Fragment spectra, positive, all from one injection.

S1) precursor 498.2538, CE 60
INTENSE (above 33% of base peak): m/z 69.033 [C4H5O+], 69.070 [C5H9+], 73.028 [C3H5O2+], 81.070 [C6H9+], 85.028 [C4H5O2+], 97.028 [C5H5O2+], 114.091, 123.117 [C9H15+]
MODERATE (8-33%): m/z 435.333, 453.343
Which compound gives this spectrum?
Ion formula C21H40NO12+; adduct and structure open. Retention time: 5.4 min.

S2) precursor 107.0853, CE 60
INTENSE (above 33% of base peak): m/z 91.054 [C7H7+ (CH4 lost)], 107.085 [C8H11+ precursor]
MODERATE (8-33%): m/z 65.038 [C5H5+ (C3H6 lost)], 79.054 [C6H7+ (C2H4 lost)], 105.070
FAINT (below 8%): m/z 77.038, 92.062, 95.049, 105.045
Which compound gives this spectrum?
Ion formula C8H11+; adduct and structure open. Retention time: 5.4 min.

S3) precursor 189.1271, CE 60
INTENSE (above 33% of base peak): m/z 91.054 [C7H7+ (C6H10O lost)], 105.070 [C8H9+ (C5H8O lost)], 119.085 [C9H11+ (C4H6O lost)], 147.117 [C11H15+ (C2H2O lost)], 156.093 [C12H12+•], 161.132 [C12H17+ (CO lost)], 171.117 [C13H15+ (H2O lost)], 189.127 [C13H17O+ precursor]
MODERATE (8-33%): m/z 79.054 [C6H7+ (C7H10O lost)], 141.070 [C11H9+ (C2H8O lost)]
Which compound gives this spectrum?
Ion formula C13H17O+; adduct and structure open. Retention time: 5.4 min.

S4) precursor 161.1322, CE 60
INTENSE (above 33% of base peak): m/z 91.054 [C7H7+ (C5H10 lost)], 105.070 [C8H9+ (C4H8 lost)], 119.085 [C9H11+ (C3H6 lost)], 133.101 [C10H13+ (C2H4 lost)], 161.132 [C12H17+ precursor]
MODERATE (8-33%): m/z 79.054 [C6H7+ (C6H10 lost)], 81.070 [C6H9+ (C6H8 lost)], 93.070 [C7H9+ (C5H8 lost)], 117.070 [C9H9+ (C3H8 lost)], 131.086 [C10H11+ (C2H6 lost)]
Best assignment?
Ion formula C12H17+; adduct and structure open. May be an in-source fragment of S3. Retention time: 5.4 min.

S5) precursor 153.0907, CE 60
INTENSE (above 33% of base peak): m/z 79.054 [C6H7+ (C3H6O2 lost)], 84.960, 91.054 [C7H7+ (C2H6O2 lost)], 105.070 [C8H9+ (CH4O2 lost)], 107.085 [C8H11+ (CH2O2 lost)], 123.080 [C8H11O+ (CH2O lost)], 135.080 [C9H11O+ (H2O lost)], 153.091 [C9H13O2+ precursor]
MODERATE (8-33%): m/z 108.057 [C7H8O+•], 125.096 [C8H13O+ (CO lost)]
Annotation?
Ion formula C9H13O2+; adduct and structure open. Retention time: 5.4 min.

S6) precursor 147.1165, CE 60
INTENSE (above 33% of base peak): m/z 91.054 [C7H7+ (C4H8 lost)], 105.070 [C8H9+ (C3H6 lost)], 119.085 [C9H11+ (C2H4 lost)], 147.117 [C11H15+ precursor]
MODERATE (8-33%): m/z 79.054 [C6H7+ (C5H8 lost)], 103.054 [C8H7+ (C3H8 lost)], 107.086 [C8H11+ (C3H4 lost)], 117.070 [C9H9+ (C2H6 lost)], 132.093
FAINT (below 8%): m/z 115.054
Annotation?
Ion formula C11H15+; adduct and structure open. Retention time: 5.5 min.

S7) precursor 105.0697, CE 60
INTENSE (above 33% of base peak): m/z 79.054 [C6H7+ (C2H2 lost)], 105.070 [C8H9+ precursor]
MODERATE (8-33%): m/z 77.038 [C6H5+ (C2H4 lost)], 95.049, 103.054
FAINT (below 8%): m/z 51.023, 53.039, 65.039 [C5H5+ (C3H4 lost)], 72.937, 73.065
What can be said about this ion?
Ion formula C8H9+; adduct and structure open. Retention time: 5.5 min.

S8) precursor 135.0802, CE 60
INTENSE (above 33% of base peak): m/z 84.960, 91.054 [C7H7+ (C2H4O lost)], 107.085 [C8H11+ (CO lost)]
MODERATE (8-33%): m/z 79.054 [C6H7+ (C3H4O lost)], 105.070 [C8H9+ (CH2O lost)], 119.060, 135.080 [C9H11O+ precursor]
FAINT (below 8%): m/z 56.965, 65.039 [C5H5+ (C4H6O lost)], 93.070 [C7H9+ (C2H2O lost)]
Best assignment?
Ion C9H11O+, likely [M+H]+ of C9H10O; structure open. Class: Benzene and substituted derivatives. Retention time: 5.5 min.
Chance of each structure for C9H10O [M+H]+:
3,4-Dimethylbenzaldehyde, Cc1ccc(C=O)cc1C (0.10)
2,4-Dimethylbenzaldehyde, Cc1ccc(C=O)c(C)c1 (0.10)
none of these (0.80)

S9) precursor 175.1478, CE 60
INTENSE (above 33% of base peak): m/z 91.054 [C7H7+ (C6H12 lost)], 105.070 [C8H9+ (C5H10 lost)], 119.085 [C9H11+ (C4H8 lost)], 133.101 [C10H13+ (C3H6 lost)], 175.148 [C13H19+ precursor]
MODERATE (8-33%): m/z 69.070 [C5H9+ (C8H10 lost)], 79.054 [C6H7+ (C7H12 lost)], 81.070 [C6H9+ (C7H10 lost)], 93.070 [C7H9+ (C6H10 lost)], 95.085 [C7H11+ (C6H8 lost)]
Identity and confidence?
Ion formula C13H19+; adduct and structure open. Retention time: 5.5 min.

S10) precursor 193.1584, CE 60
INTENSE (above 33% of base peak): m/z 79.054 [C6H7+ (C7H14O lost)], 81.070 [C6H9+ (C7H12O lost)], 91.054 [C7H7+ (C6H14O lost)], 93.070 [C7H9+ (C6H12O lost)], 95.085 [C7H11+ (C6H10O lost)], 105.070 [C8H9+ (C5H12O lost)], 107.085 [C8H11+ (C5H10O lost)], 119.085 [C9H11+ (C4H10O lost)], 133.101 [C10H13+ (C3H8O lost)], 175.148 [C13H19+ (H2O lost)]
What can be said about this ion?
Ion formula C13H21O+; adduct and structure open. Retention time: 5.5 min.

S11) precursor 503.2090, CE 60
INTENSE (above 33% of base peak): m/z 317.084 [C11H18NaO9+ (C10H18O3 lost)], 503.209 [C21H36NaO12+ precursor]
MODERATE (8-33%): m/z 318.088
FAINT (below 8%): m/z 55.909, 55.912, 91.054, 121.101, 209.114 [C10H18NaO3+], 229.069, 317.045
What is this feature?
Ion C21H36NaO12+, likely [M+Na]+ of C21H36O12; structure open. Retention time: 5.5 min.

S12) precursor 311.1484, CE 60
INTENSE (above 33% of base peak): m/z 79.054 [C6H7+], 91.054 [C7H7+], 93.070 [C7H9+], 105.070 [C8H9+], 121.101 [C9H13+ (C7H10O6 lost)], 149.096 [C10H13O+ (C6H10O5 lost)]
MODERATE (8-33%): m/z 69.033 [C4H5O+], 81.070 [C6H9+], 95.049 [C6H7O+], 105.045
Annotation?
Ion formula C16H23O6+; adduct and structure open. Retention time: 5.5 min.

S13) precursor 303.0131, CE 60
INTENSE (above 33% of base peak): m/z 303.014 [C14H7O8+ precursor]
MODERATE (8-33%): m/z 89.038, 117.033, 145.028, 173.023, 201.018, 229.013, 247.024 [C12H7O6+ (C2O2 lost)], 257.008, 275.018 [C13H7O7+ (CO lost)]
What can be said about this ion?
Putatively Ellagic acid (C14H6O8, [M+H]+): O=c1oc2c(O)c(O)cc3c(=O)oc4c(O)c(O)cc1c4c23. Class: Phenylpropanoids and polyketides > Tannins. Retention time: 5.5 min.

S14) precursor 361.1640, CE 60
INTENSE (above 33% of base peak): m/z 79.054 [C6H7+], 91.054 [C7H7+], 107.049 [C7H7O+], 128.062 [C10H8+•], 129.070 [C10H9+], 161.060 [C10H9O2+], 165.070 [C13H9+ (C7H16O6 lost)], 167.070 [C9H11O3+ (C11H14O3 lost)], 181.086 [C10H13O3+ (C10H12O3 lost)], 189.091 [C12H13O2+ (C8H12O4 lost)]
Which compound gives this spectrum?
Ion formula C20H25O6+; adduct and structure open. Retention time: 5.5 min.

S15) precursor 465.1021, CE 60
INTENSE (above 33% of base peak): m/z 303.050 [C15H11O7+ (C6H10O5 lost)]
MODERATE (8-33%): m/z 61.028 [C2H5O2+], 85.028 [C4H5O2+], 93.070, 97.028 [C5H5O2+], 121.101, 137.023 [C7H5O3+], 153.018 [C7H5O4+], 229.049 [C13H9O4+], 304.053
Identity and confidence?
[M+H]+ of C21H20O12. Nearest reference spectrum Hyperoside, O1C(CO)C(O)C(O)C(O)C1Oc1c(-c2ccc(O)c(O)c2)oc2cc(O)cc(O)c2c1=O; the fit is partial, so an isomer is as likely. The isomer Isoquercitroside (O=c1c(OC2OC(C(O)CO)C(O)C2O)c(-c2ccc(O)c(O)c2)oc2cc(O)cc(O)c12) fits about as well. Retention time: 5.5 min.

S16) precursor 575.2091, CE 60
INTENSE (above 33% of base peak): m/z 413.157 [C21H26NaO7+ (C6H10O5 lost)], 575.212 [C27H36NaO12+ precursor]
MODERATE (8-33%): m/z 412.149 [C21H25NaO7+•]
FAINT (below 8%): m/z 63.909, 63.912, 91.054 [C7H7+], 137.060 [C8H9O2+], 185.042 [C6H10NaO5+], 383.146 [C20H24NaO6+ (C7H12O6 lost)], 414.160
What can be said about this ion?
Ion C27H36NaO12+, likely [M+Na]+ of C27H36O12; structure open. Retention time: 5.5 min.

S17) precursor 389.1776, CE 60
INTENSE (above 33% of base peak): m/z 227.125 [C10H20NaO4+ (C6H10O5 lost)], 389.178 [C16H30NaO9+ precursor]
MODERATE (8-33%): m/z 185.042 [C6H10NaO5+], 203.052 [C6H12NaO6+ (C10H18O3 lost)]
FAINT (below 8%): m/z 69.033 [C4H5O+], 79.054 [C6H7+], 91.054 [C7H7+], 93.070 [C7H9+], 105.070 [C8H9+], 131.049 [C9H7O+]
Best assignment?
Ion C16H30NaO9+, likely [M+Na]+ of C16H30O9; structure open. Retention time: 5.6 min.

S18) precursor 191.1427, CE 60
INTENSE (above 33% of base peak): m/z 79.054 [C6H7+ (C7H12O lost)], 81.070 [C6H9+ (C7H10O lost)], 91.054 [C7H7+ (C6H12O lost)], 93.070 [C7H9+ (C6H10O lost)], 95.085 [C7H11+ (C6H8O lost)], 105.070 [C8H9+ (C5H10O lost)], 107.085 [C8H11+ (C5H8O lost)], 121.065 [C8H9O+ (C5H10 lost)], 121.101 [C9H13+ (C4H6O lost)], 191.143 [C13H19O+ precursor]
Annotation?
Ion formula C13H19O+; adduct and structure open. Retention time: 5.6 min.

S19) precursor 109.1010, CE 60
INTENSE (above 33% of base peak): m/z 67.054 [C5H7+ (C3H6 lost)], 81.070 [C6H9+ (C2H4 lost)], 109.101 [C8H13+ precursor]
MODERATE (8-33%): m/z 69.070 [C5H9+ (C3H4 lost)], 79.054 [C6H7+ (C2H6 lost)]
FAINT (below 8%): m/z 55.054 [C4H7+ (C4H6 lost)], 65.039 [C5H5+ (C3H8 lost)], 81.033, 94.041, 107.085
What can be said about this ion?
Ion formula C8H13+; adduct and structure open. Retention time: 5.6 min.

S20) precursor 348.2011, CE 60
INTENSE (above 33% of base peak): m/z 109.101 [C8H13+], 151.112 [C10H15O+ (C6H15NO6 lost)]
MODERATE (8-33%): m/z 67.054 [C5H7+], 81.070 [C6H9+], 107.085 [C8H11+], 169.122 [C10H17O2+ (C6H13NO5 lost)]
FAINT (below 8%): m/z 79.054 [C6H7+], 85.028 [C4H5O2+], 109.065 [C7H9O+], 123.117 [C9H15+]
What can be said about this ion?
Ion C16H30NO7+, likely [M+NH4]+ of C16H26O7; structure open. Retention time: 5.6 min.

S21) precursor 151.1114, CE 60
INTENSE (above 33% of base peak): m/z 56.942, 67.054 [C5H7+ (C5H8O lost)], 81.070 [C6H9+ (C4H6O lost)], 104.963, 107.085 [C8H11+ (C2H4O lost)], 109.101 [C8H13+ (C2H2O lost)]
MODERATE (8-33%): m/z 79.054 [C6H7+ (C4H8O lost)], 86.993, 91.054 [C7H7+ (C3H8O lost)], 151.112 [C10H15O+ precursor]
What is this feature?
Ion formula C10H15O+; adduct and structure open. Retention time: 5.6 min.

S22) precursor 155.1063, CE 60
INTENSE (above 33% of base peak): m/z 67.054 [C5H7+ (C4H8O2 lost)], 71.049 [C4H7O+ (C5H8O lost)], 81.070 [C6H9+ (C3H6O2 lost)], 95.085 [C7H11+ (C2H4O2 lost)], 99.044 [C5H7O2+ (C4H8 lost)], 109.101 [C8H13+ (CH2O2 lost)]
MODERATE (8-33%): m/z 55.054 [C4H7+ (C5H8O2 lost)], 71.013 [C3H3O2+ (C6H12 lost)], 79.054 [C6H7+ (C3H8O2 lost)], 95.049 [C6H7O+ (C3H8O lost)]
Identity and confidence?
Ion C9H15O2+, likely [M+H]+ of C9H14O2; structure open. Retention time: 5.6 min.

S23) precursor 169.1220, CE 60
INTENSE (above 33% of base peak): m/z 85.065 [C5H9O+ (C5H8O lost)], 109.101 [C8H13+ (C2H4O2 lost)]
MODERATE (8-33%): m/z 55.054 [C4H7+ (C6H10O2 lost)], 67.054 [C5H7+ (C5H10O2 lost)], 71.049 [C4H7O+ (C6H10O lost)], 79.054 [C6H7+ (C4H10O2 lost)], 81.070 [C6H9+ (C4H8O2 lost)], 85.028 [C4H5O2+ (C6H12 lost)], 93.070 [C7H9+ (C3H8O2 lost)], 95.085 [C7H11+ (C3H6O2 lost)]
Annotation?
Ion formula C10H17O2+; adduct and structure open. Retention time: 5.6 min.

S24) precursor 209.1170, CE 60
INTENSE (above 33% of base peak): m/z 91.054 [C7H7+ (C5H10O3 lost)], 107.049 [C7H7O+ (C5H10O2 lost)], 107.085 [C8H11+ (C4H6O3 lost)], 151.112 [C10H15O+ (C2H2O2 lost)], 167.070 [C9H11O3+ (C3H6 lost)]
MODERATE (8-33%): m/z 78.046 [C6H6+•], 95.085 [C7H11+ (C5H6O3 lost)], 123.044 [C7H7O2+ (C5H10O lost)], 177.091 [C11H13O2+ (CH4O lost)], 191.143
Identity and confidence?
Ion formula C12H17O3+; adduct and structure open. Retention time: 5.7 min.

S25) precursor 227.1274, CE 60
INTENSE (above 33% of base peak): m/z 167.070 [C9H11O3+ (C3H8O lost)]
MODERATE (8-33%): m/z 78.046 [C6H6+•], 95.049 [C6H7O+ (C6H12O3 lost)], 107.049 [C7H7O+ (C5H12O3 lost)], 123.044 [C7H7O2+ (C5H12O2 lost)]
FAINT (below 8%): m/z 91.054 [C7H7+ (C5H12O4 lost)], 106.041, 122.036, 124.052, 177.091 [C11H13O2+ (CH6O2 lost)]
Annotation?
Ion C12H19O4+, likely [M+H]+ of C12H18O4; structure open. Retention time: 5.7 min.

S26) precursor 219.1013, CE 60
INTENSE (above 33% of base peak): m/z 115.054 [C9H7+ (C4H8O3 lost)], 128.062 [C10H8+•], 129.070 [C10H9+ (C3H6O3 lost)], 131.049 [C9H7O+ (C4H8O2 lost)], 141.070 [C11H9+ (C2H6O3 lost)], 158.072 [C11H10O+•], 174.067 [C11H10O2+•], 189.091 [C12H13O2+ (CH2O lost)], 201.091 [C13H13O2+ (H2O lost)], 219.101 [C13H15O3+ precursor]
Best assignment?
Ion formula C13H15O3+; adduct and structure open. Retention time: 5.7 min.

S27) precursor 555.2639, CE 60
INTENSE (above 33% of base peak): m/z 79.054 [C6H7+], 81.070 [C6H9+], 91.054 [C7H7+], 93.070 [C7H9+], 105.070 [C8H9+], 107.085 [C8H11+], 121.065 [C8H9O+], 193.123 [C12H17O2+], 217.123 [C14H17O2+], 235.133 [C14H19O3+]
Which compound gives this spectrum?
C24H43O14+ fits the precursor and fragments; [M+H]+ of C24H42O14. Structure not assigned. Retention time: 5.7 min.

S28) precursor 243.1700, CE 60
INTENSE (above 33% of base peak): m/z 114.091 [C6H12NO+ (C6H11NO2 lost)]
FAINT (below 8%): m/z 57.070 [C4H9+ (C8H14N2O3 lost)], 69.070 [C5H9+ (C7H14N2O3 lost)], 79.054 [C6H7+ (C6H16N2O3 lost)], 85.065, 96.081 [C6H10N+ (C6H13NO3 lost)], 97.065, 159.113
Annotation?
Ion C12H23N2O3+, likely [M+H]+ of C12H22N2O3; structure open. Class: Fatty Acyls. Retention time: 5.7 min.

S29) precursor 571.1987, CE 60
INTENSE (above 33% of base peak): m/z 571.199 [C24H36NaO14+ precursor]
MODERATE (8-33%): m/z 511.178 [C22H32NaO12+ (C2H4O2 lost)]
FAINT (below 8%): m/z 79.054 [C6H7+], 91.054 [C7H7+], 93.070 [C7H9+], 357.117 [C16H21O9+], 375.126 [C14H24NaO10+ (C10H12O4 lost)], 399.126 [C16H24NaO10+ (C8H12O4 lost)], 441.135 [C18H26NaO11+ (C6H10O3 lost)], 512.182
Best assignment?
Ion C24H36NaO14+, likely [M+Na]+ of C24H36O14; structure open. Retention time: 5.7 min.

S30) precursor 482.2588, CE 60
INTENSE (above 33% of base peak): m/z 79.054 [C6H7+], 91.054 [C7H7+], 93.070 [C7H9+], 107.085 [C8H11+], 121.101
MODERATE (8-33%): m/z 69.033 [C4H5O+], 81.070 [C6H9+], 85.028 [C4H5O2+], 97.028 [C5H5O2+], 105.070 [C8H9+]
Annotation?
Level 3: related to the [M+NH4]+ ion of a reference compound, CC1(C)C2CC=C(COC3OC(COC4OCC(O)(CO)C4O)C(O)C(O)C3O)C1C2, with +H2O (+18.0106 Da). Ion formula C21H40NO11+. The formula is firmer than the structure. Retention time: 5.7 min.

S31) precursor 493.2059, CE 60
INTENSE (above 33% of base peak): m/z 85.028 [C4H5O2+], 91.054 [C7H7+], 103.054 [C8H7+], 131.049 [C9H7O+], 137.060 [C8H9O2+], 147.044 [C9H7O2+], 163.075 [C10H11O2+]
MODERATE (8-33%): m/z 69.033 [C4H5O+], 71.049 [C4H7O+], 161.060 [C10H9O2+]
Best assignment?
Ion C25H33O10+, likely [M+H]+ of C25H32O10; structure open. Retention time: 5.8 min.

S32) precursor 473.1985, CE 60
INTENSE (above 33% of base peak): m/z 473.199 [C20H34NaO11+ precursor]
MODERATE (8-33%): m/z 411.198 [C19H32NaO8+ (CH2O3 lost)], 413.178 [C18H30NaO9+ (C2H4O2 lost)]
FAINT (below 8%): m/z 251.127 [C14H19O4+], 311.147 [C14H24NaO6+ (C6H10O5 lost)], 312.151, 383.169 [C19H27O8+ (CH7NaO3 lost)], 412.202, 414.181, 455.188 [C20H32NaO10+ (H2O lost)]
What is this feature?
Ion C20H34NaO11+, likely [M+Na]+ of C20H34O11; structure open. Retention time: 5.8 min.
Chance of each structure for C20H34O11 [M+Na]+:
CC(CC=CCC(C)C(CC(=O)O)OC1OC(CO)C(O)C(O)C1O)C(O)CC(=O)O (0.15)
none of these (0.85)

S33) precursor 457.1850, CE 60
INTENSE (above 33% of base peak): m/z 69.033 [C4H5O+], 91.054 [C7H7+], 103.054 [C8H7+], 111.044 [C6H7O2+], 131.049 [C9H7O+], 137.060 [C8H9O2+], 147.044 [C9H7O2+], 161.060 [C10H9O2+], 162.067 [C10H10O2+•], 297.112 [C18H17O4+ (C7H12O4 lost)]
What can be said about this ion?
Ion formula C25H29O8+; adduct and structure open. Retention time: 5.8 min.

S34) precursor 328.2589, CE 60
INTENSE (above 33% of base peak): m/z 114.091 [C6H12NO+]
MODERATE (8-33%): m/z 79.054 [C6H7+]
FAINT (below 8%): m/z 69.070 [C5H9+], 72.081, 93.070, 96.081 [C6H10N+], 121.101, 131.118 [C6H15N2O+ (C11H19NO2 lost)], 227.175 [C12H23N2O2+ (C5H11NO lost)], 244.202 [C12H26N3O2+ (C5H8O lost)]
Annotation?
Ion C17H34N3O3+, likely [M+H]+ of C17H33N3O3; structure open. Class: Fatty Acyls. Retention time: 5.8 min.
Chance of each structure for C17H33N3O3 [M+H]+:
CCCCC(=O)NCCCCCC(=O)NCCCCCC(N)=O (in silico) (0.15)
none of these (0.85)

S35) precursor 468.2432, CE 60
INTENSE (above 33% of base peak): m/z 79.054 [C6H7+], 81.070 [C6H9+], 91.054 [C7H7+], 93.070 [C7H9+], 105.070 [C8H9+], 107.085 [C8H11+], 121.065 [C8H9O+], 147.117 [C11H15+], 217.122 [C14H17O2+], 235.133 [C14H19O3+]
Which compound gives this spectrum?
Ion C20H38NO11+, likely [M+NH4]+ of C20H34O11; structure open. This ion alone may not settle the call. Retention time: 5.8 min.

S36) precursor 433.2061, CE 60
INTENSE (above 33% of base peak): m/z 79.054 [C6H7+], 81.070 [C6H9+], 91.054 [C7H7+], 93.070 [C7H9+], 95.049 [C6H7O+], 105.070 [C8H9+], 107.085 [C8H11+], 121.065 [C8H9O+], 147.117 [C11H15+], 217.122 [C14H17O2+]
Identity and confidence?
Ion C20H33O10+, likely [M+H]+ of C20H32O10; structure open. Retention time: 5.8 min.

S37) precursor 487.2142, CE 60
INTENSE (above 33% of base peak): m/z 487.215 [C21H36NaO11+ precursor]
FAINT (below 8%): m/z 98.975, 145.086 [C7H13O3+], 187.058 [C6H12NaO5+], 303.105 [C11H20NaO8+ (C10H16O3 lost)], 402.150
What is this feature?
Ion C21H36NaO11+, likely [M+Na]+ of C21H36O11; structure open. This ion alone may not settle the call. Retention time: 5.8 min.

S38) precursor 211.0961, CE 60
INTENSE (above 33% of base peak): m/z 91.054 [C7H7+ (C4H8O4 lost)], 123.044 [C7H7O2+ (C4H8O2 lost)], 151.075 [C9H11O2+ (C2H4O2 lost)], 179.070 [C10H11O3+ (CH4O lost)]
MODERATE (8-33%): m/z 67.054 [C5H7+ (C6H8O4 lost)], 79.054 [C6H7+ (C5H8O4 lost)], 95.049 [C6H7O+ (C5H8O3 lost)], 105.070 [C8H9+ (C3H6O4 lost)], 167.070 [C9H11O3+ (C2H4O lost)], 193.086 [C11H13O3+ (H2O lost)]
Best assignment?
Ion formula C11H15O4+; adduct and structure open. Retention time: 5.8 min.

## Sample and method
Organism or sample type: Quercus ilex
MS platform: Thermo Q Exactive Orbitrap
Method: positive mode
Time: day 12
Material: leaf
Treatment: control (watered, not inoculated)
Sample: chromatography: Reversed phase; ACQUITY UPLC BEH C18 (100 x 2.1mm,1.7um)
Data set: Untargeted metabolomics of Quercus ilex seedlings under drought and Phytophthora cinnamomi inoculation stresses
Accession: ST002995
